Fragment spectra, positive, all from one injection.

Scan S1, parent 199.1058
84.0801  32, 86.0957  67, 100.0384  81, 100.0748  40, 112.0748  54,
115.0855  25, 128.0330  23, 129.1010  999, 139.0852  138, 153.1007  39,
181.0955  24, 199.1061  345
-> Ion formula C9H15N2O3+; adduct and structure open. RT 1.3 min.
Peaks: 199.1061 = precursor; 139.0852 = C7H11N2O+; 129.1010 = C6H13N2O+; 112.0748 = C6H10NO+; 100.0384 = C4H6NO2+; 86.0957 = C5H12N+

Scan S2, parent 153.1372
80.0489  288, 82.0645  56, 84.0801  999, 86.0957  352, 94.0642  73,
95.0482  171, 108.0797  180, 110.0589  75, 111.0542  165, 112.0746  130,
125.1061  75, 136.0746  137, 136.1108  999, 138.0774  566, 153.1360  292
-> Ion formula C9H17N2+; adduct and structure open. RT 1.3 min.
Peaks: 153.1360 = precursor; 136.1108 = C9H14N+; 125.1061 = C7H13N2+; 108.0797 = C7H10N+; 94.0642 = C6H8N+; 86.0957 = C5H12N+; 84.0801 = C5H10N+; 82.0645 = C5H8N+; 80.0489 = C5H6N+

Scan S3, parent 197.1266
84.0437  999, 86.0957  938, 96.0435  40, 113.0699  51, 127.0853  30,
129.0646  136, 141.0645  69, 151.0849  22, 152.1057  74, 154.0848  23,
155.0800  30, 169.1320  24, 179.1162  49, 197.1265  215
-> Ion formula C10H17N2O2+; adduct and structure open. RT 1.3 min.
Peaks: 197.1265 = precursor; 179.1162 = C10H15N2O+; 152.1057 = C9H14NO+; 141.0645 = C6H9N2O2+; 129.0646 = C5H9N2O2+; 113.0699 = C5H9N2O+; 96.0435 = C5H6NO+; 86.0957 = C5H12N+; 84.0437 = C4H6NO+

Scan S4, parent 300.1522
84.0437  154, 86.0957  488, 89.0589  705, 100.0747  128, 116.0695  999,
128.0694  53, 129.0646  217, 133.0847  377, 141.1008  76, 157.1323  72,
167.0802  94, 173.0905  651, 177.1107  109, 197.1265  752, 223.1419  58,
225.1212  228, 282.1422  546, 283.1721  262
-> Likely formula C13H21N3O5 ([M+H]+, ion C13H22N3O5+). RT 1.5 min.
Peaks: 282.1422 = C13H20N3O4+; 225.1212 = C11H17N2O3+; 223.1419 = C12H19N2O2+; 197.1265 = C10H17N2O2+; 177.1107 = C8H17O4+; 173.0905 = C7H13N2O3+; 167.0802 = C8H11N2O2+; 157.1323 = C8H17N2O+; 141.1008 = C7H13N2O+; 133.0847 = C6H13O3+; 129.0646 = C5H9N2O2+; 128.0694 = C6H10NO2+; 116.0695 = C5H10NO2+; 100.0747 = C5H10NO+; 89.0589 = C4H9O2+; 86.0957 = C5H12N+; 84.0437 = C4H6NO+

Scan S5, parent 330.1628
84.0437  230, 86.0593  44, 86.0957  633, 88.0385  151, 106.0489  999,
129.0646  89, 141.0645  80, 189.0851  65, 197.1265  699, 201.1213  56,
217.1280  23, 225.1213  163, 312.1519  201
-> Ion formula C14H24N3O6+; adduct and structure open. RT 1.5 min.
Peaks: 312.1519 = C14H22N3O5+; 225.1213 = C11H17N2O3+; 201.1213 = C9H17N2O3+; 197.1265 = C10H17N2O2+; 189.0851 = C7H13N2O4+; 141.0645 = C6H9N2O2+; 129.0646 = C5H9N2O2+; 106.0489 = C3H8NO3+; 88.0385 = C3H6NO2+; 86.0957 = C5H12N+; 86.0593 = C4H8NO+; 84.0437 = C4H6NO+
Ranked candidates: Glu-Leu-Ser, CC(C)CC(NC(=O)C(N)CCC(=O)O)C(=O)NC(CO)C(=O)O as [M+H-H2O]+ 12%; CC(C)CC(NC(=O)C1CCC(=O)N1)C(=O)NC(CO)C(=O)O as [M+H]+ (in silico) 7%; Glu-Ile-Ser, CCC(C)C(NC(=O)C(N)CCC(=O)O)C(=O)NC(CO)C(=O)O as [M+H-H2O]+ 4%; other 77%

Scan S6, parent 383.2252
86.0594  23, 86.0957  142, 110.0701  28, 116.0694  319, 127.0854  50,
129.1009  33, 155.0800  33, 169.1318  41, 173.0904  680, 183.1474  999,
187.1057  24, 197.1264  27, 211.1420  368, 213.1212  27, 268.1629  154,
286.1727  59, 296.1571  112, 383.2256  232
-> Likely formula C18H30N4O5 ([M+H]+, ion C18H31N4O5+). RT 1.5 min.
Peaks: 383.2256 = precursor; 296.1571 = C14H22N3O4+; 286.1727 = C13H24N3O4+; 268.1629 = C13H22N3O3+; 211.1420 = C11H19N2O2+; 183.1474 = C10H19N2O+; 173.0904 = C7H13N2O3+; 169.1318 = C9H17N2O+; 127.0854 = C6H11N2O+; 116.0694 = C5H10NO2+; 86.0957 = C5H12N+
Ranked candidates for C18H30N4O5 [M+H]+: CC(C)CC(NC(=O)C1CCCN1)C(=O)NCC(=O)N1CCCC1C(=O)O (in silico) 11%; CCC(C)C(NC(=O)C1CCCN1)C(=O)NCC(=O)N1CCCC1C(=O)O (in silico) 6%; other 83%

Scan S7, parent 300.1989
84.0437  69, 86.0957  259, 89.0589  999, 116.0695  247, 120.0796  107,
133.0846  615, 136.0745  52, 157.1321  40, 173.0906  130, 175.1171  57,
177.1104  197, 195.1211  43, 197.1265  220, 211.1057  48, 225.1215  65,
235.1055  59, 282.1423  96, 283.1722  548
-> Ion formula C12H30NO7+; adduct and structure open. Class: Organooxygen compounds. RT 1.5 min.
Peaks: 283.1722 = C12H27O7+; 195.1211 = C8H19O5+; 133.0846 = C6H13O3+; 89.0589 = C4H9O2+

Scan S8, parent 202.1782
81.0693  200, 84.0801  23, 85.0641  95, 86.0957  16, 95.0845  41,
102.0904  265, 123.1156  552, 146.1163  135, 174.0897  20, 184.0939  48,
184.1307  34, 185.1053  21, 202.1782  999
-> [M+H]+ of C11H23NO2. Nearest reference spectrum 4-Hydroxy-1-(2-hydroxyethyl)-2,2,6,6-tetramethylpiperidine, CC1(C)CC(O)CC(C)(C)N1CCO; the fit is partial, so an isomer is as likely. RT 1.5 min.
Peaks: 202.1782 = precursor; 146.1163 = C7H16NO2+; 123.1156 = C9H15+; 102.0904 = C5H12NO+; 85.0641 = C5H9O+; 84.0801 = C5H10N+; 81.0693 = C6H9+

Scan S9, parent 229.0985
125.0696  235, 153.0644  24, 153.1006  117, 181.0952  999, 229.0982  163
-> Ion formula C10H17N2O2S+; adduct and structure open. RT 1.6 min.
Peaks: 229.0982 = precursor; 181.0952 = C9H13N2O2+; 153.1006 = C8H13N2O+; 125.0696 = C6H9N2O+

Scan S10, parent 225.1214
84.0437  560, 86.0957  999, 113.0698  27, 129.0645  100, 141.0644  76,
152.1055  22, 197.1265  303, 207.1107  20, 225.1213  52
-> Ion formula C11H17N2O3+; adduct and structure open. Class: Carboxylic acids and derivatives. RT 1.6 min.
Peaks: 225.1213 = precursor; 197.1265 = C10H17N2O2+; 141.0644 = C6H9N2O2+; 129.0645 = C5H9N2O2+; 86.0957 = C5H12N+; 84.0437 = C4H6NO+

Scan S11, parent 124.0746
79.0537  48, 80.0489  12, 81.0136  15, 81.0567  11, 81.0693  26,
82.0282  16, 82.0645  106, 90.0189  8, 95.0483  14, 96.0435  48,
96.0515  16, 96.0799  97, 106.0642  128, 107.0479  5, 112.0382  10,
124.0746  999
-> Ion formula C7H10NO+; adduct and structure open. RT 1.6 min.
Peaks: 124.0746 = precursor; 107.0479 = C7H7O+; 106.0642 = C7H8N+; 96.0799 = C6H10N+; 96.0435 = C5H6NO+; 95.0483 = C6H7O+; 82.0645 = C5H8N+; 82.0282 = C4H4NO+; 81.0693 = C6H9+; 80.0489 = C5H6N+; 79.0537 = C6H7+

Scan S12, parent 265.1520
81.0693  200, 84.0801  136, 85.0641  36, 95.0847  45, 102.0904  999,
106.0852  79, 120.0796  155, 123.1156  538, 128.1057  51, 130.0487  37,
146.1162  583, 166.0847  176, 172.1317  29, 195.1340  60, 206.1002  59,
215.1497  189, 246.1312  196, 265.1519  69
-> Ion formula C14H21N2O3+; adduct and structure open. RT 1.6 min.
Peaks: 265.1519 = precursor; 166.0847 = C9H12NO2+; 146.1162 = C7H16NO2+; 128.1057 = C7H14NO+; 123.1156 = C9H15+; 120.0796 = C8H10N+; 106.0852 = C4H12NO2+; 102.0904 = C5H12NO+; 95.0847 = C7H11+; 84.0801 = C5H10N+; 81.0693 = C6H9+

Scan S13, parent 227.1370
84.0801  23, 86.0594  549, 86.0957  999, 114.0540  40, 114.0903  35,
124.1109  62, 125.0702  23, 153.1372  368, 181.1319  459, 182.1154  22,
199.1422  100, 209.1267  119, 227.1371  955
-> Likely formula C11H18N2O3 ([M+H]+, ion C11H19N2O3+). Class: Carboxylic acids and derivatives. RT 1.7 min.
Peaks: 227.1371 = precursor; 209.1267 = C11H17N2O2+; 199.1422 = C10H19N2O2+; 181.1319 = C10H17N2O+; 153.1372 = C9H17N2+; 124.1109 = C8H14N+; 86.0957 = C5H12N+; 86.0594 = C4H8NO+
Ranked candidates for C11H18N2O3 [M+H]+: CC(C)CC1NC(=O)C2C(O)CCN2C1=O 27%; cyclo(L-Leu-L-4-Hyp), CC(C)CC1NC(=O)C2CC(O)CN2C1=O 12%; cyclo(2-Hydroxy-Pro-Leu), CC(C)CC1NC(=O)C2(O)CCCN2C1=O 9%; CCC(C)C1NC(=O)C2C(O)CCN2C1=O 6%; CC(C)CC1N=C(O)C2CCC(O)N2C1=O 6%; other 40%

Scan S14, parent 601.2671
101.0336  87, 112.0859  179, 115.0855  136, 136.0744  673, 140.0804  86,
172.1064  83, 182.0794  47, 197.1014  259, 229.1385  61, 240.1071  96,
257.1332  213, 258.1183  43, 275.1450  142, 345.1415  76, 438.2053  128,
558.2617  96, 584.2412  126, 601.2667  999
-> Likely formula C27H36N8O8 ([M+H]+, ion C27H37N8O8+). RT 1.7 min.
Peaks: 601.2667 = precursor; 584.2412 = C27H34N7O8+; 558.2617 = C26H36N7O7+; 438.2053 = C18H28N7O6+; 258.1183 = C9H16N5O4+; 257.1332 = C9H17N6O3+; 240.1071 = C9H14N5O3+; 229.1385 = C8H17N6O2+; 197.1014 = C8H13N4O2+; 182.0794 = C9H12NO3+; 172.1064 = C7H14N3O2+; 140.0804 = C6H10N3O+; 136.0744 = C8H10NO+; 115.0855 = C5H11N2O+; 112.0859 = C5H10N3+; 101.0336 = C3H5N2O2+
Ranked candidates for C27H36N8O8 [M+H]+: N=C(N)NCCCC(NC(=O)CNC(N)=O)C(=O)NC(Cc1ccc(O)cc1)C(=O)NC(Cc1ccc(O)cc1)C(=O)O (in silico) 17%; other 83%

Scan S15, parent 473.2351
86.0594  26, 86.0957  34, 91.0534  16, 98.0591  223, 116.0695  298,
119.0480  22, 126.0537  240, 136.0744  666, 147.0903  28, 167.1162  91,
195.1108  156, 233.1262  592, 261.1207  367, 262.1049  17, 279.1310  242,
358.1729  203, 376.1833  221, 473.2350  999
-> Likely formula C24H32N4O6 ([M+H]+, ion C24H33N4O6+). RT 1.7 min.
Peaks: 473.2350 = precursor; 376.1833 = C19H26N3O5+; 358.1729 = C19H24N3O4+; 279.1310 = C14H19N2O4+; 261.1207 = C14H17N2O3+; 233.1262 = C13H17N2O2+; 195.1108 = C10H15N2O2+; 167.1162 = C9H15N2O+; 147.0903 = C9H11N2+; 136.0744 = C8H10NO+; 126.0537 = C6H8NO2+; 116.0695 = C5H10NO2+; 98.0591 = C5H8NO+; 86.0957 = C5H12N+
Ranked candidates for C24H32N4O6 [M+H]+: O=C(O)C1CCCN1C(=O)C(Cc1ccc(O)cc1)NC(=O)C1CCCN1C(=O)C1CCCN1 (in silico) 23%; other 77%

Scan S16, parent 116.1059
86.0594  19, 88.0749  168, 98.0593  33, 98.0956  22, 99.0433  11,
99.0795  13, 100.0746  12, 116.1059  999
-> Ion formula C6H14NO+; adduct and structure open. Class: Fatty Acyls. RT 1.8 min.
Peaks: 116.1059 = precursor; 100.0746 = C5H10NO+; 99.0795 = C6H11O+; 98.0956 = C6H12N+; 88.0749 = C4H10NO+; 86.0594 = C4H8NO+

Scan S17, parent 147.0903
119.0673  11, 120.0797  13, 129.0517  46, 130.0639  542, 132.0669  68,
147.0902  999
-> Likely formula C9H10N2 ([M+H]+, ion C9H11N2+). RT 1.8 min.
Peaks: 147.0902 = precursor; 130.0639 = C9H8N+
Ranked candidates for C9H10N2 [M+H]+: 1H-indol-2-ylmethanamine, NCc1cc2ccccc2[nH]1 6%; (1H-Indol-3-yl)methanamine, NCc1c[nH]c2ccccc12 4%; other 90%

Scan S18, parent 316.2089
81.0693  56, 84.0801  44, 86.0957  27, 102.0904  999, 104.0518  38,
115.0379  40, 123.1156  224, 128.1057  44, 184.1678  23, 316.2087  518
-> Likely formula C16H29NO5 ([M+H]+, ion C16H30NO5+). Class: Fatty Acyls. RT 1.8 min.
Peaks: 316.2087 = precursor; 128.1057 = C7H14NO+; 123.1156 = C9H15+; 102.0904 = C5H12NO+; 84.0801 = C5H10N+; 81.0693 = C6H9+
Ranked candidates for C16H29NO5 [M+H]+: COC(=O)CCC(=O)OCCN1C(C)(C)CC(O)CC1(C)C 11%; CC1(C)CC(OC(=O)CCCC(=O)O)CC(C)(C)N1CCO (in silico) 3%; COC(=O)CCC(=O)OC1CC(C)(C)N(CCO)C(C)(C)C1 (in silico) 3%; other 83%

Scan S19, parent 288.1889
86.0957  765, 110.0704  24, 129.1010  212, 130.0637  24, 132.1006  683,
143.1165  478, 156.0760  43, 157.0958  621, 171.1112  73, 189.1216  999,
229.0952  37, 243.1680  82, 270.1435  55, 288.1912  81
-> Likely formula C13H25N3O4 ([M+H]+, ion C13H26N3O4+). RT 1.8 min.
Peaks: 288.1912 = precursor; 243.1680 = C12H23N2O3+; 189.1216 = C8H17N2O3+; 171.1112 = C8H15N2O2+; 157.0958 = C7H13N2O2+; 156.0760 = C6H10N3O2+; 143.1165 = C7H15N2O+; 132.1006 = C6H14NO2+; 129.1010 = C6H13N2O+; 86.0957 = C5H12N+
Ranked candidates for C13H25N3O4 [M+H]+: Val-Gly-Leu, CC(C)CC(NC(=O)CNC(=O)C(N)C(C)C)C(=O)O 23%; Val-Gly-Ile, CCC(C)C(NC(=O)CNC(=O)C(N)C(C)C)C(=O)O 16%; other 61%

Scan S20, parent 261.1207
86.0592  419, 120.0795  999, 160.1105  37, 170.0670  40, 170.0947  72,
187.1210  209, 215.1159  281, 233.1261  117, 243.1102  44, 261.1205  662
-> Ion formula C14H17N2O3+; adduct and structure open. RT 1.8 min.
Peaks: 261.1205 = precursor; 243.1102 = C14H15N2O2+; 233.1261 = C13H17N2O2+; 215.1159 = C13H15N2O+; 187.1210 = C12H15N2+; 170.0947 = C12H12N+; 120.0795 = C8H10N+; 86.0592 = C4H8NO+

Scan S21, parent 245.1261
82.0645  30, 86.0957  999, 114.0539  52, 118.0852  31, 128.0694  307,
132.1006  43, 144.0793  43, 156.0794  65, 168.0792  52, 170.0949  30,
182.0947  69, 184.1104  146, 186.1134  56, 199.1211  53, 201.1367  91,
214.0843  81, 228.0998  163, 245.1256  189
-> Ion formula C14H17N2O2+; adduct and structure open. RT 1.8 min.
Peaks: 245.1256 = precursor; 228.0998 = C14H14NO2+; 214.0843 = C13H12NO2+; 201.1367 = C13H17N2+; 199.1211 = C13H15N2+; 184.1104 = C13H14N+; 182.0947 = C13H12N+; 168.0792 = C12H10N+; 156.0794 = C11H10N+; 144.0793 = C10H10N+; 128.0694 = C6H10NO2+; 114.0539 = C5H8NO2+; 86.0957 = C5H12N+

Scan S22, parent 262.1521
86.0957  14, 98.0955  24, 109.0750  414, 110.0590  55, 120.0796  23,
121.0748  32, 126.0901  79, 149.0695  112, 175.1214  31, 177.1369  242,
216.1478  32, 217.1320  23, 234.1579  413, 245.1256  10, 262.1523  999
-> Likely formula C14H19N3O2 ([M+H]+, ion C14H20N3O2+). RT 1.9 min.
Peaks: 262.1523 = precursor; 234.1579 = C13H20N3O+; 217.1320 = C13H17N2O+; 216.1478 = C13H18N3+; 177.1369 = C11H17N2+; 175.1214 = C11H15N2+; 149.0695 = C8H9N2O+; 126.0901 = C7H12NO+; 121.0748 = C7H9N2+; 120.0796 = C8H10N+; 110.0590 = C6H8NO+; 109.0750 = C6H9N2+; 98.0955 = C6H12N+
Ranked candidates for C14H19N3O2 [M+H]+: CC(C)CC1C(=O)NCC(=O)N1Cc1ccccn1 6%; 6,6-diethyl-1-(pyridin-2-ylmethyl)piperazine-2,5-dione, CCC1(CC)C(=O)NCC(=O)N1Cc1ccccn1 4%; 6-butan-2-yl-1-(pyridin-2-ylmethyl)piperazine-2,5-dione, CCC(C)C1C(=O)NCC(=O)N1Cc1ccccn1 3%; other 87%

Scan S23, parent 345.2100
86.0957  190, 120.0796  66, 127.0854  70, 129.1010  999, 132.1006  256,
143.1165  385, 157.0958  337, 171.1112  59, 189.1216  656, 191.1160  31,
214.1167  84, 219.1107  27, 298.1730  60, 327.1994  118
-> Likely formula C15H28N4O5 ([M+H]+, ion C15H29N4O5+). RT 1.9 min.
Peaks: 327.1994 = C15H27N4O4+; 298.1730 = C14H24N3O4+; 214.1167 = C9H16N3O3+; 189.1216 = C8H17N2O3+; 171.1112 = C8H15N2O2+; 157.0958 = C7H13N2O2+; 143.1165 = C7H15N2O+; 132.1006 = C6H14NO2+; 129.1010 = C6H13N2O+; 127.0854 = C6H11N2O+; 120.0796 = C8H10N+; 86.0957 = C5H12N+

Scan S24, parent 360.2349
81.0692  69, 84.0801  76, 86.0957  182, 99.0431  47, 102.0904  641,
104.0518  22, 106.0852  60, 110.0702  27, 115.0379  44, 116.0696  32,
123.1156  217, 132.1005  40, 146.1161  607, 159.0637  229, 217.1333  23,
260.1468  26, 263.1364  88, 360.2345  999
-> Likely formula C18H33NO6 ([M+H]+, ion C18H34NO6+). RT 1.9 min.
Peaks: 360.2345 = precursor; 260.1468 = C12H22NO5+; 159.0637 = C7H11O4+; 146.1161 = C7H16NO2+; 132.1005 = C6H14NO2+; 123.1156 = C9H15+; 116.0696 = C5H10NO2+; 115.0379 = C5H7O3+; 106.0852 = C4H12NO2+; 102.0904 = C5H12NO+; 99.0431 = C5H7O2+; 86.0957 = C5H12N+; 84.0801 = C5H10N+; 81.0692 = C6H9+
Ranked candidates for C18H33NO6 [M+H]+: COC(=O)CCC(=O)OC1CC(C)(C)N(OCC(C)(C)O)C(C)(C)C1 4%; CC(C)(O)CON1C(C)(C)CC(OC(=O)CCCC(=O)O)CC1(C)C 3%; CC1(C)CC(O)CC(C)(C)N1CCOCCOC(=O)CCCC(=O)O (in silico) 3%; other 90%

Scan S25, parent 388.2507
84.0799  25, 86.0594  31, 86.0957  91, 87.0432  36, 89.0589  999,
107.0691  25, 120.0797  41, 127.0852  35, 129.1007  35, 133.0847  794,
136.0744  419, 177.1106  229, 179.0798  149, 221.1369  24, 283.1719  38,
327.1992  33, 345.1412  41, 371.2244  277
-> Ion formula C16H38NO9+; adduct and structure open. RT 1.9 min.
Peaks: 371.2244 = C16H35O9+; 177.1106 = C8H17O4+; 133.0847 = C6H13O3+; 89.0589 = C4H9O2+

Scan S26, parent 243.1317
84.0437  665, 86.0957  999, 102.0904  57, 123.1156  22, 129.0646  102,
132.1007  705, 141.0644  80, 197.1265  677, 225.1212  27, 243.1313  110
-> Likely formula C11H18N2O4 ([M+H]+, ion C11H19N2O4+). Class: Carboxylic acids and derivatives. RT 1.9 min.
Peaks: 243.1313 = precursor; 197.1265 = C10H17N2O2+; 141.0644 = C6H9N2O2+; 132.1007 = C6H14NO2+; 129.0646 = C5H9N2O2+; 102.0904 = C5H12NO+; 86.0957 = C5H12N+; 84.0437 = C4H6NO+
Ranked candidates for C11H18N2O4 [M+H]+: 3-(5-butan-2-yl-3,6-dioxopiperazin-2-yl)propanoic acid, CCC(C)C1NC(=O)C(CCC(=O)O)NC1=O 7%; PyroglutamylIsoleucine, CCC(C)C(NC(=O)C1CCC(=O)N1)C(=O)O 6%; Pyroglutamylleucine, CC(C)CC(NC(=O)C1CCC(=O)N1)C(=O)O 5%; other 82%

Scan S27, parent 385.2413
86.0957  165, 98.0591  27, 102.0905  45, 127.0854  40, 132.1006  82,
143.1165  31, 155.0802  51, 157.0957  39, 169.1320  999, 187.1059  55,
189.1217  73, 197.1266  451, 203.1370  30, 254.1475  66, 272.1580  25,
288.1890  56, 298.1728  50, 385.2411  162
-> Likely formula C18H32N4O5 ([M+H]+, ion C18H33N4O5+). Class: Polypeptides. RT 1.9 min.
Peaks: 385.2411 = precursor; 298.1728 = C14H24N3O4+; 288.1890 = C13H26N3O4+; 254.1475 = C12H20N3O3+; 197.1266 = C10H17N2O2+; 189.1217 = C8H17N2O3+; 187.1059 = C8H15N2O3+; 169.1320 = C9H17N2O+; 155.0802 = C7H11N2O2+; 132.1006 = C6H14NO2+; 102.0905 = C5H12NO+; 86.0957 = C5H12N+
Ranked candidates for C18H32N4O5 [M+H]+: CCC(C)C(NC(=O)CNC(=O)C(NC(=O)C1CCCN1)C(C)C)C(=O)O (in silico) 6%; CC(C)CC(NC(=O)CNC(=O)C(NC(=O)C1CCCN1)C(C)C)C(=O)O (in silico) 4%; other 90%

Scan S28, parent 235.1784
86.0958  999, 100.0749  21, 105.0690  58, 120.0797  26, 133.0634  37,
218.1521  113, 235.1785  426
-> Likely formula C14H22N2O ([M+H]+, ion C14H23N2O+). RT 2.0 min.
Peaks: 235.1785 = precursor; 218.1521 = C14H20NO+; 105.0690 = C8H9+; 86.0958 = C5H12N+
Ranked candidates for C14H22N2O [M+H]+: N-(5-aminopentyl)-3-phenylpropanamide, NCCCCCNC(=O)CCc1ccccc1 (in silico) 13%; N-(5-aminopentyl)-2-(4-methylphenyl)acetamide, Cc1ccc(CC(=O)NCCCCCN)cc1 4%; other 83%

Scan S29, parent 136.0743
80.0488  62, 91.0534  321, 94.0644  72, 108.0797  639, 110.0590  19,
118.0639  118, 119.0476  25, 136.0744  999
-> Ion formula C8H10NO+; adduct and structure open. May be an in-source fragment. RT 2.0 min.
Peaks: 136.0744 = precursor; 118.0639 = C8H8N+; 108.0797 = C7H10N+; 94.0644 = C6H8N+; 91.0534 = C7H7+; 80.0488 = C5H6N+

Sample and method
Sample origin: Homo sapiens
MS platform: Q Exactive
Extract: methanol-water (1:1)
Method: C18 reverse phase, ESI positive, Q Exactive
Clinical group: no disease reported
Material: tooth powder
Title: phase2 1000 teeth
Repository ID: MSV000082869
